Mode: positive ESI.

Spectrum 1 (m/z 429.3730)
95.087:130[C7H11+] 119.088:108 121.101:164[C9H13+] 149.133:101[C11H17+] 171.118:115[C13H15+] 173.132:101[C13H17+] 175.151:123 177.126:144[C12H17O+] 185.132:107[C14H17+] 201.165:122[C15H21+] 211.150:111[C16H19+] 215.148:100 217.154:99 239.176:184 253.193:157 287.237:126[C20H31O+] 295.249:165 299.239:118[C21H31O+] 299.266:102 327.270:98[C23H35O+] 331.262:92[C22H35O2+ (C7H14 lost)] 341.288:93 353.341:117[C23H45O2+ (C6H4 lost)] 393.353:258[C29H45+ (2 H2O lost)] 394.363:118 411.361:508[C29H47O+ (H2O lost)] 412.363:219 429.373:999[precursor]
Assignment: Composition C29H49O2+; not identified further. Retention 461 s.

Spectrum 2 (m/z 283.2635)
81.072:232 83.086:304[C6H11+] 85.101:247[C6H13+] 88.077:170 97.101:370[C7H13+] 109.103:318[C8H13+] 111.118:314[C8H15+] 113.136:216 115.076:377[C6H11O2+] 121.100:301[C9H13+] 129.091:175[C7H13O2+] 135.117:194[C10H15+] 139.111:341[C9H15O+] 149.133:273[C11H17+] 151.150:188[C11H19+] 153.129:328 167.145:380[C11H19O+] 171.140:199 178.167:173 181.161:277 185.192:175[C12H25O+ (C6H10O lost)] 195.176:184[C13H23O+ (C5H12O lost)] 199.171:179[C12H23O2+ (C6H12 lost)] 209.189:263[C14H25O+ (C4H10O lost)] 247.243:823[C18H31+ (2 H2O lost)] 248.242:252 265.252:999[C18H33O+ (H2O lost)] 283.263:505[precursor]
Assignment: Composition C18H35O2+; not identified further. Retention 471 s.

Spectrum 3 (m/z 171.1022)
79.055:39[C6H7+ (C3H8O3 lost)] 81.033:39[C5H5O+ (C4H10O2 lost)] 83.049:38[C5H7O+ (C4H8O2 lost)] 83.085:27[C6H11+ (C3H4O3 lost)] 85.066:37[C5H9O+ (C4H6O2 lost)] 91.054:65[C7H7+ (C2H8O3 lost)] 93.072:46 95.049:43[C6H7O+ (C3H8O2 lost)] 97.027:36 97.100:34[C7H13+ (C2H2O3 lost)] 99.044:292[C5H7O2+ (C4H8O lost)] 100.047:42 101.023:168[C4H5O3+ (C5H10 lost)] 107.086:319[C8H11+ (CH2O2 + H2O lost)] 108.090:40 109.100:32[C8H13+ (CH2O3 lost)] 111.044:198[C6H7O2+ (C3H8O lost)] 111.080:39[C7H11O+ (C2H4O2 lost)] 115.040:33[C5H7O3+ (C4H8 lost)] 117.070:49[C9H9+ (3 H2O lost)] 125.097:269[C8H13O+ (CH2O2 lost)] 131.105:27 135.081:79[C9H11O+ (2 H2O lost)] 136.087:38 153.093:71 154.094:29 159.046:41 171.102:999[precursor]
Assignment: Composition C9H15O3+; not identified further. Retention 248 s.

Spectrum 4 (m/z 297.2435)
81.069:116[C6H9+] 93.071:116[C7H9+] 95.085:157[C7H11+] 109.100:88[C8H13+] 119.035:76 121.099:102 123.116:104[C9H15+] 135.119:127 137.134:92 141.130:130 142.130:80 153.127:294[C10H17O+] 155.141:73 163.149:83[C12H19+] 169.161:139 181.161:92 182.974:70 183.138:748[C11H19O2+] 184.140:102 233.225:135[C17H29+ (CH2O2 + H2O lost)] 243.212:164[C18H27+ (3 H2O lost)] 251.239:250[C17H31O+ (CH2O2 lost)] 252.241:122 257.256:74 261.227:96 279.233:999[C18H31O2+ (H2O lost)] 280.239:203 297.243:246[precursor]
Assignment: Composition C18H33O3+; not identified further. Retention 391 s.

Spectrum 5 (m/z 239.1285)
85.099:50 95.090:55 99.078:67 100.046:61 101.995:50 104.970:64 105.034:462[C7H5O+] 106.036:92 117.090:90[C6H13O2+] 121.114:47 123.045:70[C7H7O2+] 125.093:57 144.059:65 150.103:57 153.072:61 163.075:999[C10H11O2+ (C3H8O2 lost)] 163.108:64 164.080:101 177.161:52 188.114:51 192.105:68 194.081:65 194.111:60 195.048:48 208.119:54 217.059:48 223.170:57 237.100:48
Assignment: Likely formula C13H18O4 ([M+H]+, ion C13H19O4+). Class: Benzene and substituted derivatives. Retention 325 s.
Structure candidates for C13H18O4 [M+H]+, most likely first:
  1-(2-hydroxypropoxy)propan-2-yl benzoate, CC(O)COCC(C)OC(=O)c1ccccc1, p=0.38
  1-(1-hydroxypropan-2-yloxy)propan-2-yl benzoate, CC(CO)OCC(C)OC(=O)c1ccccc1, p=0.09
  something else, p=0.53

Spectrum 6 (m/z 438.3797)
85.101:22 89.061:118 133.086:214 177.113:66 195.125:42[C8H19O5+] 196.122:26 221.140:26 239.148:410[C10H23O6+] 240.152:43 315.290:34 377.331:22 421.352:999[C23H49O6+ (NH3 lost)] 422.355:277 423.361:34 438.375:175[precursor]
Assignment: Likely formula C23H48O6 ([M+NH4]+, ion C23H52NO6+). Class: Organooxygen compounds. Retention 414 s.
Structure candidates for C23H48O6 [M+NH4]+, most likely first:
  2-[2-[2-[2-(2-tridecoxyethoxy)ethoxy]ethoxy]ethoxy]ethanol, CCCCCCCCCCCCCOCCOCCOCCOCCOCCO, p=0.37
  CCCCCCCCCCC(C)COCCOCCOCCOCCOCCO (in silico), p=0.03
  something else, p=0.60

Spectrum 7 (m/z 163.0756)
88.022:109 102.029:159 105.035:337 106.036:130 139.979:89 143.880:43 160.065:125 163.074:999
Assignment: Not annotated. Retention 346 s.

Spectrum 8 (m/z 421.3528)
85.100:92[C6H13+] 89.059:262 90.063:31 99.118:60[C7H15+] 107.074:40 113.134:48[C8H17+] 127.148:42[C9H19+] 133.086:335 134.085:49 151.093:83 166.091:36 177.114:205 178.119:48 183.213:80 195.122:88[C8H19O5+] 217.100:32 239.149:999[C10H23O6+] 240.155:111 241.156:49 272.268:31 315.286:43 329.686:33 333.273:37 375.195:36 384.190:34 399.305:40 403.323:36 421.351:515[precursor]
Assignment: Likely formula C23H48O6 ([M+H]+, ion C23H49O6+). Retention 418 s.
Structure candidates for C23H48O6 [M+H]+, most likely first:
  2-[2-[2-[2-(2-tridecoxyethoxy)ethoxy]ethoxy]ethoxy]ethanol, CCCCCCCCCCCCCOCCOCCOCCOCCOCCO, p=0.46
  CC(C)CC(C)CC(C)CC(C)COCCOCCOCCOCCOCCO, p=0.04
  CC(C)CC(C)CCCC(C)CCOCCOCCOCCOCCOCCO, p=0.03
  something else, p=0.47

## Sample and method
Source: Homo sapiens
Acquired on: maXis (Bruker Daltonics maXis series)
Preparation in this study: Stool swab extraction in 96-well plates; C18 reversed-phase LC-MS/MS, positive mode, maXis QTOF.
Study design: Human stool samples were profiled to compare high and low biomass swab and extraction approaches by LC-MS/MS. Runs include a dilution series of a stool sample and plate-based swab extractions.
Material: human stool
Title: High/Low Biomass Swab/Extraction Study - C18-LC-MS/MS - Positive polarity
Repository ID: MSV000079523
